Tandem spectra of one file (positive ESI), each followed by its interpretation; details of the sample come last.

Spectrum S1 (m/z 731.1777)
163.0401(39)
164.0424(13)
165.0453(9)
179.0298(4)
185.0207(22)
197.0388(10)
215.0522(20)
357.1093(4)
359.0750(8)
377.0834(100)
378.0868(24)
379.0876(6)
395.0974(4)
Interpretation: Ion formula C32H36NaO18+; adduct and structure open. (p = 1.00). Retention time: 176 s.
Peak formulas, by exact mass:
163.0401: C9H7O3+
185.0207: C9H6NaO3+
215.0522: C7H12NaO6+
357.1093: C21H18NaO4+

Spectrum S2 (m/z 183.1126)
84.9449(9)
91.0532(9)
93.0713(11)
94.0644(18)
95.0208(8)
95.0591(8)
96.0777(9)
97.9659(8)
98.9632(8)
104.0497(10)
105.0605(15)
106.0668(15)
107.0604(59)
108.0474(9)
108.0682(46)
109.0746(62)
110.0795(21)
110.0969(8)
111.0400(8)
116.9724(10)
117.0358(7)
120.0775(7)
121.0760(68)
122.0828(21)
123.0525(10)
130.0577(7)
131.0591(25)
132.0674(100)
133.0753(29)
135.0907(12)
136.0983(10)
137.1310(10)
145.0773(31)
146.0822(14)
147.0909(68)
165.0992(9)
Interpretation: Likely formula C9H14N2O2 ([M+H]+, ion C9H15N2O2+). (p = 0.93). Retention time: 158 s.
Peak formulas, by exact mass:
91.0532: C7H7+ (C2H8N2O2 lost)
94.0644: C6H8N+ (C3H7NO2 lost)
95.0591: C5H7N2+ (C4H8O2 lost)
104.0497: C7H6N+ (C2H9NO2 lost)
107.0604: C6H7N2+ (C3H8O2 lost)
108.0682: C6H8N2+•
110.0969: C7H12N+ (C2H3NO2 lost)
121.0760: C7H9N2+ (C2H6O2 lost)
122.0828: C7H10N2+•
131.0591: C8H7N2+ (CH8O2 lost)
132.0674: C8H8N2+•
133.0753: C8H9N2+ (CH6O2 lost)
135.0907: C8H11N2+ (CH4O2 lost)
136.0983: C8H12N2+•
147.0909: C9H11N2+ (2 H2O lost)

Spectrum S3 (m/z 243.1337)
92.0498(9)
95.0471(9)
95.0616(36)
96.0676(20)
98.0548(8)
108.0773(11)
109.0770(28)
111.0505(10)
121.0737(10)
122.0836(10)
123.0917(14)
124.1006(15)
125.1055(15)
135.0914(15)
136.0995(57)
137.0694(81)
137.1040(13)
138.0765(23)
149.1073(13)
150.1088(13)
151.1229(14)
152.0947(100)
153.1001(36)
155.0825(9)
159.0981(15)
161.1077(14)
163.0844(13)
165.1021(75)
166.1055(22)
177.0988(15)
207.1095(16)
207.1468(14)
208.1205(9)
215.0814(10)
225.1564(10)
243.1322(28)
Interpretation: Likely formula C11H18N2O4 ([M+H]+, ion C11H19N2O4+). (p = 0.94). Retention time: 153 s.
Peak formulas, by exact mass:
92.0498: C6H6N+
95.0616: C5H7N2+
109.0770: C6H9N2+
122.0836: C7H10N2+•
123.0917: C7H11N2+
135.0914: C8H11N2+
136.0995: C8H12N2+•
138.0765: C4H12NO4+
149.1073: C9H13N2+ (C2H6O4 lost)
151.1229: C9H15N2+ (C2H4O4 lost)
152.0947: C8H12N2O+•
155.0825: C7H11N2O2+ (C4H8O2 lost)
161.1077: C10H13N2+ (CH6O4 lost)
165.1021: C9H13N2O+ (C2H6O3 lost)
243.1322: C11H19N2O4+ (precursor)

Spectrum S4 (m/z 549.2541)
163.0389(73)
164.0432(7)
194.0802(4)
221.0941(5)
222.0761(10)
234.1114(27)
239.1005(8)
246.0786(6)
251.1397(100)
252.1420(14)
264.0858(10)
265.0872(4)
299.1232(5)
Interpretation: Likely formula C26H36N4O9 ([M+H]+, ion C26H37N4O9+). (p = 0.91). Retention time: 142 s.
Peak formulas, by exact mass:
163.0389: C9H7O3+
194.0802: C10H12NO3+
222.0761: C11H12NO4+
234.1114: C13H16NO3+
251.1397: C13H19N2O3+
264.0858: C13H14NO5+
299.1232: C13H19N2O6+

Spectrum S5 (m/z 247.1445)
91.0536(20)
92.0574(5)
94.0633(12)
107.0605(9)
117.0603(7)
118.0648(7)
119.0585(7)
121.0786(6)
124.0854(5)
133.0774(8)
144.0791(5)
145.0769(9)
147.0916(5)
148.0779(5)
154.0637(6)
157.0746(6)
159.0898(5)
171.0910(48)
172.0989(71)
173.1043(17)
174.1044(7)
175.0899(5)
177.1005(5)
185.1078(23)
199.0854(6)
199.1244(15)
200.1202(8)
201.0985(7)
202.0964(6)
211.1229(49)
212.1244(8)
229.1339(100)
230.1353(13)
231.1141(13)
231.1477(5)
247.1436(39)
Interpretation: Ion formula C14H19N2O2+; adduct and structure open. (p = 0.99). Retention time: 216 s.
Peak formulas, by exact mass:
91.0536: C7H7+
107.0605: C6H7N2+
118.0648: C8H8N+
145.0769: C9H9N2+
147.0916: C9H11N2+
171.0910: C11H11N2+ (C3H8O2 lost)
172.0989: C11H12N2+•
185.1078: C12H13N2+ (C2H6O2 lost)
199.0854: C12H11N2O+ (C2H8O lost)
199.1244: C13H15N2+ (CH4O2 lost)
211.1229: C14H15N2+ (2 H2O lost)
229.1339: C14H17N2O+ (H2O lost)
231.1141: C13H15N2O2+ (CH4 lost)
247.1436: C14H19N2O2+ (precursor)

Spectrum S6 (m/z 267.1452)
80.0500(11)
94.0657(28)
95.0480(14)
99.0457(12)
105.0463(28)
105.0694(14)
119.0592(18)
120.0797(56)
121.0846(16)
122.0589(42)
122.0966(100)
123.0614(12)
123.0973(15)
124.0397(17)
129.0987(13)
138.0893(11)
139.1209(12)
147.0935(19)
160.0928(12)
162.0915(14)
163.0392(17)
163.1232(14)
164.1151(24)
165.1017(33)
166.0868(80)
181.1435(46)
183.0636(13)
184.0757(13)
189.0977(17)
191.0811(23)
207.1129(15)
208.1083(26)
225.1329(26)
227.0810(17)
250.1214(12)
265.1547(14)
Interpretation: Likely formula C12H18N4O3 ([M+H]+, ion C12H19N4O3+). (p = 0.73). Retention time: 201 s.
Peak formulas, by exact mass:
80.0500: C5H6N+
94.0657: C6H8N+
105.0694: C8H9+
119.0592: C7H7N2+
120.0797: C8H10N+
122.0966: C8H12N+
124.0397: C6H6NO2+
138.0893: C6H10N4+•
162.0915: C10H12NO+
163.0392: C9H7O3+
163.1232: C10H15N2+
165.1017: C9H13N2O+
166.0868: C9H12NO2+
181.1435: C9H17N4+ (C3H2O3 lost)
183.0636: C7H9N3O3+•
189.0977: C6H13N4O3+ (C6H6 lost)
191.0811: C10H11N2O2+ (C2H8N2O lost)
207.1129: C11H15N2O2+ (CH4N2O lost)
208.1083: C10H14N3O2+ (C2H5NO lost)
225.1329: C10H17N4O2+ (C2H2O lost)

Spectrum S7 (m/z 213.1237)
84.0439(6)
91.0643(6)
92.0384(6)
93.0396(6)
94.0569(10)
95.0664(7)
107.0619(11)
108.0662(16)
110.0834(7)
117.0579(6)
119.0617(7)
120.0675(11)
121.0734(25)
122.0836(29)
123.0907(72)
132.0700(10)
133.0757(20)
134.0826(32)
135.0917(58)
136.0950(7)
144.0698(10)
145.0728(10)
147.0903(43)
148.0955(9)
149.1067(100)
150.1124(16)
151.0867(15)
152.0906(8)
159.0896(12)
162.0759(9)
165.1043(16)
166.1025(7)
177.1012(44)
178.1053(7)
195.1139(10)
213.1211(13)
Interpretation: Likely formula C10H16N2O3 ([M+H]+, ion C10H17N2O3+). (p = 0.96). Retention time: 152 s.
Ranked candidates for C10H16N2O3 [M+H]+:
4-(5,6-dimethylpyrazin-2-yl)butane-1,2,3-triol, Cc1ncc(CC(O)C(O)CO)nc1C, p=13%
Cc1cnc(C)c(CC(O)C(O)CO)n1 (in silico), p=6%
Cc1cnc(CC(O)C(O)CO)c(C)n1 (in silico), p=3%
not listed, p=78%
Peak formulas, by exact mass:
84.0439: C4H6NO+
108.0662: C3H10NO3+
120.0675: C7H8N2+•
122.0836: C7H10N2+•
123.0907: C7H11N2+ (C3H6O3 lost)
133.0757: C8H9N2+ (C2H8O3 lost)
134.0826: C8H10N2+•
135.0917: C8H11N2+ (C2H6O3 lost)
149.1067: C9H13N2+ (CH2O2 + H2O lost)
151.0867: C8H11N2O+ (C2H6O2 lost)
177.1012: C10H13N2O+ (2 H2O lost)
195.1139: C10H15N2O2+ (H2O lost)
213.1211: C10H17N2O3+ (precursor)

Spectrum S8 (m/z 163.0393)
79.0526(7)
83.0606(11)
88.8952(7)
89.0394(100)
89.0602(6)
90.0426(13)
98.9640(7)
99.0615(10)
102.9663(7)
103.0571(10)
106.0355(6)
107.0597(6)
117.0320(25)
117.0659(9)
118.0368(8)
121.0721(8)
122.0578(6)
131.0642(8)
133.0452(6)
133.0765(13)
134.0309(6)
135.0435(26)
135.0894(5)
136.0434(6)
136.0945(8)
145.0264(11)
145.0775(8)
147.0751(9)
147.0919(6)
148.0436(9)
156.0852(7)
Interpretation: Likely formula C9H6O3 ([M+H]+, ion C9H7O3+). (p = 0.91). Retention time: 168 s.
Peak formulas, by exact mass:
89.0394: C7H5+ (C2H2O3 lost)
135.0435: C8H7O2+ (CO lost)

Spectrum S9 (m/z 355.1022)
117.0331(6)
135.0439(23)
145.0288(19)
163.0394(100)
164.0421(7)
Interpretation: Level 2: Chlorogenic Acid | C16H18O9 | [M+H]+ | O=C(C=Cc1ccc(O)c(O)c1)OC1CC(O)(C(=O)O)CC(O)C1O The isomer Cryptochlorogenic acid (O=C(C=Cc1ccc(O)c(O)c1)OC1C(O)CC(O)(C(=O)O)CC1O) fits about as well. Retention time: 168 s.
Peak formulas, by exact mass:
117.0331: C8H5O+
135.0439: C8H7O2+
145.0288: C9H5O2+
163.0394: C9H7O3+

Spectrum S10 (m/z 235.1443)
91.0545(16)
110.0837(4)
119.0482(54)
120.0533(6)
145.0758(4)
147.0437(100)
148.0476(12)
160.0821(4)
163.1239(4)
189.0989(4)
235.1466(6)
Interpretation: Tentative: Coumaroyl putrescin (C13H18N2O2, [M+H]+), NCCCCNC(=O)C=Cc1ccc(O)cc1, or a close isomer. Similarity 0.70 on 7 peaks. Retention time: 217 s.
Peak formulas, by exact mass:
91.0545: C7H7+
119.0482: C8H7O+
147.0437: C9H7O2+ (C4H12N2 lost)
235.1466: C13H19N2O2+ (precursor)

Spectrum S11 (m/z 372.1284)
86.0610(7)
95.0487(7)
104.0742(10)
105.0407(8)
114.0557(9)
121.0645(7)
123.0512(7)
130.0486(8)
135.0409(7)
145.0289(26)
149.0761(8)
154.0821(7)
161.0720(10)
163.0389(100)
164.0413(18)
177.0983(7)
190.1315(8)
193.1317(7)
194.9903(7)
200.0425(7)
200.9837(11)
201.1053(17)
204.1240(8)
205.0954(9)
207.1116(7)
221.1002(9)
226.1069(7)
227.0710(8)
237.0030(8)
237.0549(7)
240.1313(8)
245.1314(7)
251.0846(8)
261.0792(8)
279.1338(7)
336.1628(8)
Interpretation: Ion formula C16H22NO9+; adduct and structure open. (p = 0.94). Retention time: 169 s.
Peak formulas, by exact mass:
95.0487: C6H7O+
121.0645: C8H9O+
145.0289: C9H5O2+
163.0389: C9H7O3+
204.1240: C9H18NO4+
221.1002: C9H17O6+
226.1069: C11H16NO4+
227.0710: C14H11O3+
237.0549: C15H9O3+

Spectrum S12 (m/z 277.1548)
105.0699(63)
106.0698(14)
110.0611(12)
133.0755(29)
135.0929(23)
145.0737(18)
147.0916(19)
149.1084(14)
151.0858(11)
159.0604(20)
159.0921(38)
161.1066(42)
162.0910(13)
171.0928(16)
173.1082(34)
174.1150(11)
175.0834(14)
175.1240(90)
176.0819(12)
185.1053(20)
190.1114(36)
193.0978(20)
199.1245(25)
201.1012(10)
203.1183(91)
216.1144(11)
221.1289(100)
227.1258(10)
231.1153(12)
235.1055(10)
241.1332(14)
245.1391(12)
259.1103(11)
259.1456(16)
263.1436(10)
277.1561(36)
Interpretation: Best ion formula, uncertain: C15H21N2O3+. (p = 0.67). Retention time: 212 s.
Peak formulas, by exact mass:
105.0699: C8H9+
110.0611: C6H8NO+
133.0755: C8H9N2+
135.0929: C8H11N2+
147.0916: C9H11N2+
149.1084: C9H13N2+
151.0858: C8H11N2O+
159.0921: C10H11N2+
161.1066: C10H13N2+
162.0910: C10H12NO+
171.0928: C11H11N2+
173.1082: C11H13N2+
174.1150: C11H14N2+•
175.1240: C11H15N2+
176.0819: C11H12O2+•
190.1114: C11H14N2O+•
193.0978: C10H13N2O2+ (C5H8O lost)
199.1245: C13H15N2+ (C2H6O3 lost)
201.1012: C12H13N2O+ (C3H8O2 lost)
203.1183: C12H15N2O+ (C3H6O2 lost)
216.1144: C14H16O2+•
221.1289: C12H17N2O2+ (C3H4O lost)
241.1332: C15H17N2O+ (2 H2O lost)
259.1456: C15H19N2O2+ (H2O lost)
277.1561: C15H21N2O3+ (precursor)

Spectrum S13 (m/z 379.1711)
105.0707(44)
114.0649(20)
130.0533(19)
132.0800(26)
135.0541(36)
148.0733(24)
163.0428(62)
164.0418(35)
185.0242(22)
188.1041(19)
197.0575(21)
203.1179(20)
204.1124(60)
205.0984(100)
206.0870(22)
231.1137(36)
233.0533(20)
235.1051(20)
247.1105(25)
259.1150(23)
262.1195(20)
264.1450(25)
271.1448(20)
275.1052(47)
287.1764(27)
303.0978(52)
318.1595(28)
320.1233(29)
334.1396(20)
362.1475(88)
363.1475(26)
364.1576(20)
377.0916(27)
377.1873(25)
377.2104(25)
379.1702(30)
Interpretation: No annotation. Retention time: 176 s.

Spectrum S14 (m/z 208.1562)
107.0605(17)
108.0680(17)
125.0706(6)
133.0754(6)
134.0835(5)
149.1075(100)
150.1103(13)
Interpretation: Likely formula C10H17N5 ([M+H]+, ion C10H18N5+). (p = 0.91). Retention time: 208 s.
Peak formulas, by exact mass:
107.0605: C6H7N2+
108.0680: C6H8N2+•
133.0754: C8H9N2+ (C2H9N3 lost)
149.1075: C9H13N2+ (CH5N3 lost)

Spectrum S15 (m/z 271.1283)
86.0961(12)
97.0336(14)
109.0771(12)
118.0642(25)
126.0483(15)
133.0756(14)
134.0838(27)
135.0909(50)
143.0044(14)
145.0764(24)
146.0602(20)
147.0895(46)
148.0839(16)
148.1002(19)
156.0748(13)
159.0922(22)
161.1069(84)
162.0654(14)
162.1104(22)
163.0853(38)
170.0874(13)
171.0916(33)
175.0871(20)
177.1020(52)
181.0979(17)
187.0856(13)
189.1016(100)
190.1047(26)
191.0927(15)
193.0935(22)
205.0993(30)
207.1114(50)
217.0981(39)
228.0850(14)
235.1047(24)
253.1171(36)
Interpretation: Likely formula C12H18N2O5 ([M+H]+, ion C12H19N2O5+). (p = 0.96). Retention time: 167 s.
Peak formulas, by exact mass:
86.0961: C5H12N+
109.0771: C6H9N2+
118.0642: C8H8N+
133.0756: C8H9N2+
134.0838: C8H10N2+•
135.0909: C8H11N2+
145.0764: C9H9N2+
146.0602: C9H8NO+
148.1002: C9H12N2+•
159.0922: C10H11N2+
161.1069: C10H13N2+
163.0853: C9H11N2O+
171.0916: C11H11N2+
175.0871: C10H11N2O+ (C2H8O4 lost)
177.1020: C10H13N2O+ (C2H6O4 lost)
181.0979: C9H13N2O2+ (C3H6O3 lost)
187.0856: C11H11N2O+ (CH8O4 lost)
189.1016: C11H13N2O+ (CH6O4 lost)
191.0927: C8H15O5+ (C4H4N2 lost)
207.1114: C11H15N2O2+ (CH2O2 + H2O lost)
217.0981: C12H13N2O2+ (3 H2O lost)
228.0850: C10H14NO5+ (C2H5N lost)
253.1171: C12H17N2O4+ (H2O lost)

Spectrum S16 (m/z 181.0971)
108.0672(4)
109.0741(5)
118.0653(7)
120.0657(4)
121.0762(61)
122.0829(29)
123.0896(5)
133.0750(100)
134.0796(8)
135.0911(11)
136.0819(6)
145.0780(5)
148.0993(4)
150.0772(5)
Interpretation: Ion formula C9H13N2O2+; adduct and structure open. (p = 1.00). Retention time: 185 s.
Peak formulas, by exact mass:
118.0653: C8H8N+ (CH5NO2 lost)
121.0762: C7H9N2+ (C2H4O2 lost)
122.0829: C7H10N2+•
133.0750: C8H9N2+ (CH4O2 lost)
135.0911: C8H11N2+ (CH2O2 lost)

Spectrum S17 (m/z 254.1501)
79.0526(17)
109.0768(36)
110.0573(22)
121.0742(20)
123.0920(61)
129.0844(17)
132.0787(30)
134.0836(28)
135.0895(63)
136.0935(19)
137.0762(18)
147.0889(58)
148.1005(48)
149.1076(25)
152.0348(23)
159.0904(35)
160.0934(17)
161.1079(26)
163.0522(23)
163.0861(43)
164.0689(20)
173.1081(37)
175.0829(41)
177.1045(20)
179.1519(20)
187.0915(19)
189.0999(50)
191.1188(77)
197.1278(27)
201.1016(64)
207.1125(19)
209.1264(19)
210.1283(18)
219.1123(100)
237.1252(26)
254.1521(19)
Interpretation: Likely formula C12H19N3O3 ([M+H]+, ion C12H20N3O3+). (p = 0.81). Retention time: 178 s.
Peak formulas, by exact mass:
109.0768: C6H9N2+
123.0920: C7H11N2+
134.0836: C8H10N2+•
148.1005: C9H12N2+•
149.1076: C9H13N2+
152.0348: C7H6NO3+
159.0904: C10H11N2+ (C2H9NO3 lost)
161.1079: C10H13N2+ (C2H7NO3 lost)
163.0861: C9H11N2O+ (C3H9NO2 lost)
173.1081: C11H13N2+ (CH7NO3 lost)
191.1188: C11H15N2O+ (CH5NO2 lost)
197.1278: C10H17N2O2+ (C2H3NO lost)
201.1016: C12H13N2O+ (2 H2O + NH3 lost)
207.1125: C11H15N2O2+ (CH5NO lost)
219.1123: C12H15N2O2+ (H2O + NH3 lost)
254.1521: C12H20N3O3+ (precursor)

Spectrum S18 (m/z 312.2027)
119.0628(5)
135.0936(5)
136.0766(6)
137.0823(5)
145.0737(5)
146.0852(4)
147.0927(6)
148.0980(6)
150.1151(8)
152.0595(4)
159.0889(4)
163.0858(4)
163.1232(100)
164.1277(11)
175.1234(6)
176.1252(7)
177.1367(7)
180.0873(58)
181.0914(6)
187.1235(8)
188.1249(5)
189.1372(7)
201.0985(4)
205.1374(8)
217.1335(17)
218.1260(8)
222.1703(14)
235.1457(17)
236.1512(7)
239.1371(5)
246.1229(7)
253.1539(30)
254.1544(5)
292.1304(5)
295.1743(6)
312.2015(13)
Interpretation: Best formula C14H25N5O3 as [M+H]+; not identified further. Retention time: 141 s.
Peak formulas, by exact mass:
136.0766: C8H10NO+
137.0823: C6H9N4+
147.0927: C9H11N2+
148.0980: C6H14NO3+
163.0858: C9H11N2O+
163.1232: C10H15N2+
175.1234: C11H15N2+
180.0873: C7H10N5O+
187.1235: C12H15N2+
189.1372: C12H17N2+
201.0985: C7H13N4O3+
217.1335: C13H17N2O+ (CH9N3O2 lost)
218.1260: C7H16N5O3+ (C7H10 lost)
222.1703: C11H20N5+ (C3H6O3 lost)
235.1457: C13H19N2O2+ (CH7N3O lost)
253.1539: C13H21N2O3+ (CH5N3 lost)
295.1743: C14H23N4O3+ (NH3 lost)
312.2015: C14H26N5O3+ (precursor)

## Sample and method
Organism: Solanum tuberosum
MS platform: maXis Impact
Flesh color: Red
Method: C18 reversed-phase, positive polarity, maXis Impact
Strain: All Red
Treatment: Fries
Material: potato tuber
Study: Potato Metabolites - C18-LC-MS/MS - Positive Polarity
